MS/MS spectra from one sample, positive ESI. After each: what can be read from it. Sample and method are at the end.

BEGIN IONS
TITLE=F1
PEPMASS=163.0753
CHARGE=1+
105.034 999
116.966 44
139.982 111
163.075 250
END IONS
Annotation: Ion formula C10H11O2+; adduct and structure open. tR 4 s.
Ranked candidates for C10H10O2 [M+H]+: Allyl benzoate, C=CCOC(=O)c1ccccc1: 40% | Benzoylacetone, CC(=O)CC(=O)c1ccccc1: 17% | something else: 43%
Peak formulas, by exact mass: 163.075 = precursor | 105.034 = C7H5O+ (C3H6O lost)

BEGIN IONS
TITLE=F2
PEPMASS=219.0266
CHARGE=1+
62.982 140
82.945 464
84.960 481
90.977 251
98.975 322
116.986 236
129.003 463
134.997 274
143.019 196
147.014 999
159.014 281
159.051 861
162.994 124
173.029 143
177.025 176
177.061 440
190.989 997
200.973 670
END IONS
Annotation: Unassigned. tR 15 s.

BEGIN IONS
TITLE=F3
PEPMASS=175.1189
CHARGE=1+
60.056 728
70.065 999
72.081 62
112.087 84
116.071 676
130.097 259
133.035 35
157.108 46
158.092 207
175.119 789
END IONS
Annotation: [M+H]+ of Arginine (C6H14N4O2); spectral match. N=C(N)NCCCC(N)C(=O)O. Class: Organic acids and derivatives / Carboxylic acids and derivatives. tR 16 s.
Peak formulas, by exact mass: 175.119 = precursor | 158.092 = C6H12N3O2+ (NH3 lost) | 157.108 = C6H13N4O+ (H2O lost) | 130.097 = C5H12N3O+ (CH3NO lost) | 116.071 = C5H10NO2+ (piece *CCCC(N)C(=O)O) | 112.087 = C5H10N3+ (CH5NO2 lost) | 72.081 = C4H10N+ (C2H5N3O2 lost) | 70.065 = C4H8N+ (C2H7N3O2 lost)

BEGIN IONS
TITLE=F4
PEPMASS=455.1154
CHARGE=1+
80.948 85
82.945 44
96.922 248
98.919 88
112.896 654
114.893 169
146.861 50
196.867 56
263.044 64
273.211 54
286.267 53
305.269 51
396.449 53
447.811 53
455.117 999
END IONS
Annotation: Not annotated. tR 17 s.

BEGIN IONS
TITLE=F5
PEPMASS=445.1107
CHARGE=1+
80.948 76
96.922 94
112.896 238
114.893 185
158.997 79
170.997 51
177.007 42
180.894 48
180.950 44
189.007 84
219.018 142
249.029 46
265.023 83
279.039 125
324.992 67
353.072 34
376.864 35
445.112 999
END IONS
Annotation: Not annotated. tR 17 s.

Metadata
Sample origin: Homo sapiens
MS platform: Q Exactive
Preparation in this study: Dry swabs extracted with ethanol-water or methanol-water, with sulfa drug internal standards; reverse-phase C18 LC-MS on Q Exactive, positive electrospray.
This injection: treatment: bacteriophage therapy with antibiotics; method: C18 reverse phase, positive ESI, Q Exactive; time: day 2; clinical group: Staphylococcus aureus device infection; extract: ethanol-water (1:1); material: skin swab
Title: Bacteriophage
Accession: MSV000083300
